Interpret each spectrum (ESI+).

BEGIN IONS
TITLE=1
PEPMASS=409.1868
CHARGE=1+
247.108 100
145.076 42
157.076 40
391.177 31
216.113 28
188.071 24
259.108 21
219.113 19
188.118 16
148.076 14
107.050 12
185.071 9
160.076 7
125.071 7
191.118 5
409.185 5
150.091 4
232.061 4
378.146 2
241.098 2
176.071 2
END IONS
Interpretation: C22H25N4O4+; most likely C22H24N4O4 as [M+H]+. No structure assigned. Likely class: Carboxylic acids and derivatives. (p = 0.99). RT 82 s.
Peaks: m/z 107.050 C7H7O+ | m/z 125.071 C6H9N2O+ | m/z 145.076 C9H9N2+ | m/z 148.076 C9H10NO+ | m/z 157.076 C10H9N2+ | m/z 160.076 C10H10NO+ | m/z 185.071 C11H9N2O+ | m/z 188.071 C11H10NO2+ | m/z 188.118 C11H14N3+ | m/z 191.118 C11H15N2O+ | m/z 216.113 C12H14N3O+ (C10H11NO3 lost) | m/z 219.113 C12H15N2O2+ (C10H10N2O2 lost) | m/z 247.108 C13H15N2O3+ (C9H10N2O lost) | m/z 259.108 C14H15N2O3+ (C8H10N2O lost) | m/z 391.177 C22H23N4O3+ (H2O lost) | m/z 409.185 C22H25N4O4+ (precursor)
Candidates for C22H24N4O4 [M+H]+, with the chance of each: CN1C(=O)C(O)(Cc2ccc(O)cc2)N(C)C(=O)C1Cc1c[nH]c2cccc(N)c12 (in silico): 9% | CN1C(=O)C(O)(Cc2cccc(O)c2)N(C)C(=O)C1Cc1c[nH]c2cccc(N)c12 (in silico): 3% | none of these: 88%

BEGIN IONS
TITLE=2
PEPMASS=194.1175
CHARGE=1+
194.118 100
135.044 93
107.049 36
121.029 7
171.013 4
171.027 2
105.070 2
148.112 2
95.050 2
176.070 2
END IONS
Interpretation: Composition C11H16NO2+; not identified further. (p = 0.99). RT 110 s.
Peaks: m/z 107.049 C7H7O+ (C4H9NO lost) | m/z 121.029 C7H5O2+ (C4H11N lost) | m/z 135.044 C8H7O2+ (C3H9N lost) | m/z 194.118 C11H16NO2+ (precursor)

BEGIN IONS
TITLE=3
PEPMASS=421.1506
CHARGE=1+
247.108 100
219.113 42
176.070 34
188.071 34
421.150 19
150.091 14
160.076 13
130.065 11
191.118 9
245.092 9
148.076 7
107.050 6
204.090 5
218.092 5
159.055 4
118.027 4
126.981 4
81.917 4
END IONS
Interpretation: C22H21N4O5+; most likely C22H20N4O5 as [M+H]+. No structure assigned. Likely class: Carboxylic acids and derivatives. (p = 0.94). RT 125 s.
Peaks: m/z 107.050 C7H7O+ | m/z 130.065 C9H8N+ | m/z 148.076 C9H10NO+ | m/z 150.091 C9H12NO+ | m/z 159.055 C9H7N2O+ | m/z 160.076 C10H10NO+ | m/z 176.070 C10H10NO2+ | m/z 188.071 C11H10NO2+ | m/z 191.118 C11H15N2O+ | m/z 219.113 C12H15N2O2+ | m/z 245.092 C13H13N2O3+ (C9H8N2O2 lost) | m/z 247.108 C13H15N2O3+ (C9H6N2O2 lost) | m/z 421.150 C22H21N4O5+ (precursor)
Candidates, with the chance of each: CN1C(=O)C(Cc2c[nH]c3cccc([N+](=O)[O-])c23)N(C)C(=O)C1=Cc1cccc(O)c1 as [M+H]+ (in silico): 19% | Thaxtomin A, CN1C(=O)C(O)(Cc2cccc(O)c2)N(C)C(=O)C1Cc1c[nH]c2cccc([N+](=O)[O-])c12 as [M+H-H2O]+: 6% | none of these: 75%

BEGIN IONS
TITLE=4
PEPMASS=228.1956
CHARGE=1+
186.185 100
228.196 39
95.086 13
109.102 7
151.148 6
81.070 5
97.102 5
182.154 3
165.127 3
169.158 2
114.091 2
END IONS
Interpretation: C13H26NO2+; most likely C13H25NO2 as [M+H]+. No structure assigned. (p = 0.95). RT 108 s.
Peaks: m/z 81.070 C6H9+ (C7H17NO2 lost) | m/z 95.086 C7H11+ (C6H15NO2 lost) | m/z 97.102 C7H13+ (C6H13NO2 lost) | m/z 109.102 C8H13+ (C5H13NO2 lost) | m/z 151.148 C11H19+ (C2H7NO2 lost) | m/z 186.185 C11H24NO+ (C2H2O lost) | m/z 228.196 C13H26NO2+ (precursor)
Candidates for C13H25NO2 [M+H]+, with the chance of each: N-(9-methyl-8-oxodecyl)acetamide, CC(=O)NCCCCCCCC(=O)C(C)C: 14% | N-(10-oxoundecyl)acetamide, CC(=O)CCCCCCCCCNC(C)=O: 13% | CCCC(O)CC1CCCC(CC(C)=O)N1: 12% | N-(8-oxoundecyl)acetamide, CCCC(=O)CCCCCCCNC(C)=O: 4% | none of these: 57%

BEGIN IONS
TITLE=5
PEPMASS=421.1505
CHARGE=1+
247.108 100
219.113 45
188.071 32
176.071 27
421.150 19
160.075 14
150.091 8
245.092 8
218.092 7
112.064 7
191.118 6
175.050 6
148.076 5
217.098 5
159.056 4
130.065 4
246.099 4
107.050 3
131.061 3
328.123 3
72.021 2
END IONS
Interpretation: C22H21N4O5+; most likely C22H20N4O5 as [M+H]+. No structure assigned. Likely class: Carboxylic acids and derivatives. (p = 0.94). RT 58 s.
Peaks: m/z 130.065 C9H8N+ | m/z 148.076 C9H10NO+ | m/z 150.091 C9H12NO+ | m/z 159.056 C9H7N2O+ | m/z 160.075 C10H10NO+ | m/z 175.050 C9H7N2O2+ | m/z 176.071 C10H10NO2+ | m/z 188.071 C11H10NO2+ | m/z 191.118 C11H15N2O+ | m/z 217.098 C12H13N2O2+ | m/z 218.092 C11H12N3O2+ | m/z 219.113 C12H15N2O2+ | m/z 245.092 C13H13N2O3+ (C9H8N2O2 lost) | m/z 247.108 C13H15N2O3+ (C9H6N2O2 lost) | m/z 421.150 C22H21N4O5+ (precursor)
Candidates, with the chance of each: CN1C(=O)C(Cc2c[nH]c3cccc([N+](=O)[O-])c23)N(C)C(=O)C1=Cc1cccc(O)c1 as [M+H]+ (in silico): 19% | Thaxtomin A, CN1C(=O)C(O)(Cc2cccc(O)c2)N(C)C(=O)C1Cc1c[nH]c2cccc([N+](=O)[O-])c12 as [M+H-H2O]+: 6% | none of these: 75%

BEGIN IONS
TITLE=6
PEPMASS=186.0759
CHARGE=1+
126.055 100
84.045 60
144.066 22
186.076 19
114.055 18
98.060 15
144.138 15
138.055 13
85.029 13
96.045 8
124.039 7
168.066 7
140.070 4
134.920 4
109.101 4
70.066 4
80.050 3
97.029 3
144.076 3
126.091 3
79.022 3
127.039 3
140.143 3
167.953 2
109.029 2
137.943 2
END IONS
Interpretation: Composition C8H12NO4+; not identified further. (p = 1.00). RT 109 s.
Peaks: m/z 84.045 C4H6NO+ (C4H6O3 lost) | m/z 85.029 C4H5O2+ (C4H7NO2 lost) | m/z 96.045 C5H6NO+ (C3H6O3 lost) | m/z 98.060 C5H8NO+ (C3H4O3 lost) | m/z 114.055 C5H8NO2+ (C3H4O2 lost) | m/z 124.039 C6H6NO2+ (C2H6O2 lost) | m/z 126.055 C6H8NO2+ (C2H4O2 lost) | m/z 138.055 C7H8NO2+ (CH4O2 lost) | m/z 140.070 C7H10NO2+ (CH2O2 lost) | m/z 144.066 C6H10NO3+ (C2H2O lost) | m/z 168.066 C8H10NO3+ (H2O lost) | m/z 186.076 C8H12NO4+ (precursor)
Candidates, with the chance of each: CC(=O)NC1C2OCC(O2)C(O)C1O as [M+H-H2O]+: 6% | N-acetylglucosamine, CC(=O)NC1C(O)OC(CO)C(O)C1O as [M+H-2H2O]+: 5% | CC(=O)NC1=CC(O)C(CO)OC1O as [M+H-H2O]+: 3% | none of these: 86%

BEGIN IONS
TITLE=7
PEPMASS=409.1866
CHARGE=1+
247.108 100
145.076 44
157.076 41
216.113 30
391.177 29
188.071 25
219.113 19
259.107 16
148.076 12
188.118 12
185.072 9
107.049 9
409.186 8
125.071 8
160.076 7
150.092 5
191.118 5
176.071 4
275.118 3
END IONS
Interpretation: C22H25N4O4+; most likely C22H24N4O4 as [M+H]+. No structure assigned. Likely class: Carboxylic acids and derivatives. (p = 0.99). RT 131 s.
Peaks: m/z 107.049 C7H7O+ | m/z 125.071 C6H9N2O+ | m/z 145.076 C9H9N2+ | m/z 148.076 C9H10NO+ | m/z 150.092 C9H12NO+ | m/z 157.076 C10H9N2+ | m/z 160.076 C10H10NO+ | m/z 185.072 C11H9N2O+ | m/z 188.071 C11H10NO2+ | m/z 188.118 C11H14N3+ | m/z 191.118 C11H15N2O+ | m/z 216.113 C12H14N3O+ (C10H11NO3 lost) | m/z 219.113 C12H15N2O2+ (C10H10N2O2 lost) | m/z 247.108 C13H15N2O3+ (C9H10N2O lost) | m/z 391.177 C22H23N4O3+ (H2O lost) | m/z 409.186 C22H25N4O4+ (precursor)
Candidates for C22H24N4O4 [M+H]+, with the chance of each: CN1C(=O)C(O)(Cc2ccc(O)cc2)N(C)C(=O)C1Cc1c[nH]c2cccc(N)c12 (in silico): 9% | CN1C(=O)C(O)(Cc2cccc(O)c2)N(C)C(=O)C1Cc1c[nH]c2cccc(N)c12 (in silico): 3% | none of these: 88%

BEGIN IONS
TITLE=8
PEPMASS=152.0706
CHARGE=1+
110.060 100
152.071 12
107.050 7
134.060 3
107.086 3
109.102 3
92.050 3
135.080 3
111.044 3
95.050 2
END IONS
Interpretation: Composition C8H10NO2+; not identified further. (p = 1.00). RT 128 s.
Peaks: m/z 107.050 C7H7O+ (CH3NO lost) | m/z 110.060 C6H8NO+ (C2H2O lost) | m/z 152.071 C8H10NO2+ (precursor)

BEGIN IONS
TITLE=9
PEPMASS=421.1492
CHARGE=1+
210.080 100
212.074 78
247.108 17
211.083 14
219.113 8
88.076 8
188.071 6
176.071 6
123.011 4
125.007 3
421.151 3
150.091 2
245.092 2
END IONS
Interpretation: Unknown. RT 72 s.

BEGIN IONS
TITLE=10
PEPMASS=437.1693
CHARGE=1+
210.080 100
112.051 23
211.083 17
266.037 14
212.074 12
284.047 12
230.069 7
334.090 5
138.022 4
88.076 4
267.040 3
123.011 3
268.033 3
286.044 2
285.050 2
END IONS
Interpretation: Unassigned. RT 74 s.

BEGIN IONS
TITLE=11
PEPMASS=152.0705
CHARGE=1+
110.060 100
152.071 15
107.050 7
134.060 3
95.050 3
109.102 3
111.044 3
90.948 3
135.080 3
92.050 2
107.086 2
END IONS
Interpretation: Composition C8H10NO2+; not identified further. (p = 1.00). RT 104 s.
Peaks: m/z 107.050 C7H7O+ (CH3NO lost) | m/z 110.060 C6H8NO+ (C2H2O lost) | m/z 152.071 C8H10NO2+ (precursor)

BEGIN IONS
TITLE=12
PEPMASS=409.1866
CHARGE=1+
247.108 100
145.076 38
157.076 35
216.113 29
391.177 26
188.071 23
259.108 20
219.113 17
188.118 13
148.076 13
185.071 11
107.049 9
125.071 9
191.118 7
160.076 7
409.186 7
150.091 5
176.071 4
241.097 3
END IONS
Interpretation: C22H25N4O4+; most likely C22H24N4O4 as [M+H]+. No structure assigned. Likely class: Carboxylic acids and derivatives. (p = 0.99). RT 108 s.
Peaks: m/z 107.049 C7H7O+ | m/z 125.071 C6H9N2O+ | m/z 145.076 C9H9N2+ | m/z 148.076 C9H10NO+ | m/z 150.091 C9H12NO+ | m/z 157.076 C10H9N2+ | m/z 160.076 C10H10NO+ | m/z 185.071 C11H9N2O+ | m/z 188.071 C11H10NO2+ | m/z 188.118 C11H14N3+ | m/z 191.118 C11H15N2O+ | m/z 216.113 C12H14N3O+ (C10H11NO3 lost) | m/z 219.113 C12H15N2O2+ (C10H10N2O2 lost) | m/z 247.108 C13H15N2O3+ (C9H10N2O lost) | m/z 259.108 C14H15N2O3+ (C8H10N2O lost) | m/z 391.177 C22H23N4O3+ (H2O lost) | m/z 409.186 C22H25N4O4+ (precursor)
Candidates for C22H24N4O4 [M+H]+, with the chance of each: CN1C(=O)C(O)(Cc2ccc(O)cc2)N(C)C(=O)C1Cc1c[nH]c2cccc(N)c12 (in silico): 9% | CN1C(=O)C(O)(Cc2cccc(O)c2)N(C)C(=O)C1Cc1c[nH]c2cccc(N)c12 (in silico): 3% | none of these: 88%

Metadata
Acquired on: Q Exactive
Run details: run type: medium control; extract: methanol
Project: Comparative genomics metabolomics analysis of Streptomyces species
